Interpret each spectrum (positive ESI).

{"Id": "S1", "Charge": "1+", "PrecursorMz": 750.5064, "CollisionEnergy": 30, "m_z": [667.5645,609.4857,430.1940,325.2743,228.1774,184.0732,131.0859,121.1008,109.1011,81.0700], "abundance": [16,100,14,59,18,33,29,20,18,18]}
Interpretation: The ion is C42H73NO8P+. Class: Glycerophospholipids. Estimated probability 0.99. RT = 556 s.
Fragment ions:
- m/z 81.0700 C6H9+
- m/z 109.1011 C8H13+
- m/z 121.1008 C9H13+
- m/z 131.0859 C10H11+
- m/z 184.0732 C5H15NO4P+
- m/z 609.4857 C40H65O4+

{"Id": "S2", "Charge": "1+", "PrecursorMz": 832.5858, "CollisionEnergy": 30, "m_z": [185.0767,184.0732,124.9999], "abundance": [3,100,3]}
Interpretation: Likely formula C48H82NO8P ([M+H]+, ion C48H83NO8P+). Estimated probability 0.99. RT = 552 s.
Fragment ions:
- m/z 184.0732 C5H15NO4P+

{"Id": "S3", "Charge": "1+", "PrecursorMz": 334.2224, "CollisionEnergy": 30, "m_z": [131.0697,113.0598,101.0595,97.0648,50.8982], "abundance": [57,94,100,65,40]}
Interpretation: The ion is C16H32NO6+. Estimated probability 0.95. RT = 557 s.
Fragment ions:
- m/z 97.0648 C6H9O+
- m/z 101.0595 C5H9O2+
- m/z 113.0598 C6H9O2+
- m/z 131.0697 C6H11O3+

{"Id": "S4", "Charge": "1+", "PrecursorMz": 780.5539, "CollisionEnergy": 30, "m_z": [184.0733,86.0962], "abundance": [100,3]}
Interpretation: Likely formula C44H78NO8P ([M+H]+, ion C44H79NO8P+). Estimated probability 1.00. RT = 555 s.
Fragment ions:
- m/z 184.0733 C5H15NO4P+

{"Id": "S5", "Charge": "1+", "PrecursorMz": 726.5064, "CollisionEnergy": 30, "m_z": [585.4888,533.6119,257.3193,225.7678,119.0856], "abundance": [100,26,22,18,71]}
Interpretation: Level 3: PE 35:4 | C40H72NO8P | [M+H]+. RT = 557 s.
Fragment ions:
- m/z 119.0856 C9H11+

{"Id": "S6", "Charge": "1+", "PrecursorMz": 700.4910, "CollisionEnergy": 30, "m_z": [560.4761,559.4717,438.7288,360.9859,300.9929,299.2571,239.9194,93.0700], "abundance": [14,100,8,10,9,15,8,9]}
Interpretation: Level 3: PE 33:3 | C38H70NO8P | [M+H]+. RT = 556 s.
Fragment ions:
- m/z 93.0700 C7H9+
- m/z 299.2571 C18H35O3+
- m/z 559.4717 C36H63O4+

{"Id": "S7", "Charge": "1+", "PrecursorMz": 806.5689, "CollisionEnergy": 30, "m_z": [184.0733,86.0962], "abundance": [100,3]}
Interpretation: [M+H]+ of PC 38:6, C46H80NO8P. Estimated probability 0.96. RT = 558 s.
Fragment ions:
- m/z 184.0733 C5H15NO4P+

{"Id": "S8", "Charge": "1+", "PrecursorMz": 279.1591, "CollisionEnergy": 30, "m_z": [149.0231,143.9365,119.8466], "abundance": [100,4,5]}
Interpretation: The ion is C16H23O4+. Class: Benzene and substituted derivatives. Estimated probability 0.99. RT = 552 s.
Fragment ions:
- m/z 149.0231 C8H5O3+
Chance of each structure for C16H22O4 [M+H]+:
- Diisobutyl phthalate, CC(C)COC(=O)c1ccccc1C(=O)OCC(C)C 0.26
- Dibutyl phthalate, CCCCOC(=O)c1ccccc1C(=O)OCCCC 0.06
- Octyl hydrogen phthalate, CCCCCCCCOC(=O)c1ccccc1C(=O)O 0.05
- not listed 0.63

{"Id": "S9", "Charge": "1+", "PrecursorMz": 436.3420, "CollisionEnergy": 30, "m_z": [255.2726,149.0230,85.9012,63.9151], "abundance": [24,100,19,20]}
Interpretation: The ion is C26H46NO4+. Class: Benzene and substituted derivatives. Estimated probability 0.90. RT = 553 s.
Fragment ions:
- m/z 149.0230 C8H5O3+

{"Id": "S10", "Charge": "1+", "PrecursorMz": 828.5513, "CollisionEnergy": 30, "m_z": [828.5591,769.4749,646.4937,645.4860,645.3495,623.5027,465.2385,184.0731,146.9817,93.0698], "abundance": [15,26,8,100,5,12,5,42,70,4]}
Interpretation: Likely formula C46H80NO8P ([M+Na]+, ion C46H80NNaO8P+). Class: Glycerophospholipids. Estimated probability 0.96. RT = 553 s.
Fragment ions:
- m/z 93.0698 C7H9+
- m/z 146.9817 C2H5NaO4P+
- m/z 465.2385 C25H38O6P+
- m/z 623.5027 C41H67O4+
- m/z 645.3495 C34H55NaO8P+
- m/z 769.4749 C43H71NaO8P+
- m/z 828.5591 C46H80NNaO8P+ precursor

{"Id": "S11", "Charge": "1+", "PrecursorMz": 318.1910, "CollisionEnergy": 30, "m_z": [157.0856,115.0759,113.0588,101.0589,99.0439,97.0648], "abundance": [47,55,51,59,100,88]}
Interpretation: Likely formula C15H24O6 ([M+NH4]+, ion C15H28NO6+). Estimated probability 0.91. RT = 553 s.
Fragment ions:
- m/z 97.0648 C6H9O+
- m/z 99.0439 C5H7O2+
- m/z 101.0589 C5H9O2+
- m/z 113.0588 C6H9O2+
- m/z 115.0759 C6H11O2+
- m/z 157.0856 C8H13O3+

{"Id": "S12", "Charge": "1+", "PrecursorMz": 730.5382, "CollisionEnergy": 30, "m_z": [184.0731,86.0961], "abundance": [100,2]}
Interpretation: The ion is C40H77NO8P+. Class: Glycerophospholipids. Estimated probability 1.00. RT = 552 s.
Fragment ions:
- m/z 184.0731 C5H15NO4P+

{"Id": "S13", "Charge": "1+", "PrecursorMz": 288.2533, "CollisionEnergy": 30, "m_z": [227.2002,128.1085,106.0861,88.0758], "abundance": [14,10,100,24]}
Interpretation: Lauryl diethanolamide, CCCCCCCCCCCC(=O)N(CCO)CCO or a close isomer (C16H33NO3, [M+H]+). Estimated probability 0.99. RT = 554 s.
Fragment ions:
- m/z 88.0758 C4H10NO+
- m/z 106.0861 C4H12NO2+
- m/z 227.2002 C14H27O2+
Chance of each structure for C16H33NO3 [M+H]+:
- Lauryl diethanolamide, CCCCCCCCCCCC(=O)N(CCO)CCO 0.16
- not listed 0.84

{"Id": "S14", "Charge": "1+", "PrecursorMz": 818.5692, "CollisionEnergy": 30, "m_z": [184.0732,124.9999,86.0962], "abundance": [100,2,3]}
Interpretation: The ion is C47H81NO8P+. Class: Glycerophospholipids. Estimated probability 0.94. RT = 550 s.
Fragment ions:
- m/z 184.0732 C5H15NO4P+

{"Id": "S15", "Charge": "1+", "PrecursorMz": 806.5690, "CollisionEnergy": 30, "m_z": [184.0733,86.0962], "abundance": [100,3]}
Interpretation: [M+H]+ of PC 38:6, C46H80NO8P. Estimated probability 0.96. RT = 552 s.
Fragment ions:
- m/z 184.0733 C5H15NO4P+

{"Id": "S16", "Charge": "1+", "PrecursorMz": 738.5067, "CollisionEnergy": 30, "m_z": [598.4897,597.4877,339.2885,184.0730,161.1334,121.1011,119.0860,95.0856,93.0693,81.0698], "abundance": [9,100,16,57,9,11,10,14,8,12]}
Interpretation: The ion is C41H73NO8P+. Class: Glycerophospholipids. Estimated probability 1.00. RT = 553 s.
Fragment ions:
- m/z 81.0698 C6H9+
- m/z 93.0693 C7H9+
- m/z 95.0856 C7H11+
- m/z 119.0860 C9H11+
- m/z 121.1011 C9H13+
- m/z 184.0730 C5H15NO4P+
- m/z 339.2885 C21H39O3+
- m/z 597.4877 C39H65O4+

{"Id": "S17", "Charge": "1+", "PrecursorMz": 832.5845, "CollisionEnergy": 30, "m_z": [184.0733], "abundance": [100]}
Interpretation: Likely formula C48H82NO8P ([M+H]+, ion C48H83NO8P+). Estimated probability 0.99. RT = 558 s.
Fragment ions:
- m/z 184.0733 C5H15NO4P+

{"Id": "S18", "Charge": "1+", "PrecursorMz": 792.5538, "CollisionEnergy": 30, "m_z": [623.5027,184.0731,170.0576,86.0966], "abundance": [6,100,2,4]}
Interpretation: The ion is C45H79NO8P+. Class: Glycerophospholipids. Estimated probability 0.99. RT = 555 s.
Fragment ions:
- m/z 184.0731 C5H15NO4P+
- m/z 623.5027 C41H67O4+

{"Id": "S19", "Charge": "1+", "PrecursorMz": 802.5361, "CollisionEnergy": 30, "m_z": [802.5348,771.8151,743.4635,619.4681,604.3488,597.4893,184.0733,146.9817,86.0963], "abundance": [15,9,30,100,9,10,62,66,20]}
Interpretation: Likely formula C44H78NO8P ([M+Na]+, ion C44H78NNaO8P+). Class: Glycerophospholipids. Estimated probability 0.95. RT = 555 s.
Fragment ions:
- m/z 86.0963 C5H12N+
- m/z 146.9817 C2H5NaO4P+
- m/z 802.5348 C44H78NNaO8P+ precursor

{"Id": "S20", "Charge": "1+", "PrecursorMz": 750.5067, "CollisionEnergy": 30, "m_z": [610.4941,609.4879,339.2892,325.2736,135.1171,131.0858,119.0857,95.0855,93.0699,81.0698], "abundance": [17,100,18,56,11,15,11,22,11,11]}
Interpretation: The ion is C42H73NO8P+. Class: Glycerophospholipids. Estimated probability 1.00. RT = 550 s.
Fragment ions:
- m/z 81.0698 C6H9+
- m/z 93.0699 C7H9+
- m/z 95.0855 C7H11+
- m/z 119.0857 C9H11+
- m/z 131.0858 C10H11+
- m/z 135.1171 C10H15+
- m/z 325.2736 C20H37O3+
- m/z 339.2892 C21H39O3+
- m/z 609.4879 C40H65O4+

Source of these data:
Organism or sample type: Caenorhabditis elegans
MS platform: Thermo Orbitrap ID-X Tribrid
Genotype: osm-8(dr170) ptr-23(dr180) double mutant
Method: positive mode lipidomics, C18
Medium: NGM plates with OP50, 51 mM NaCl
Time: day 1 adult
Material: whole worms (day 1 adults)
Run details: sample source: C.Elegans tissue
Project: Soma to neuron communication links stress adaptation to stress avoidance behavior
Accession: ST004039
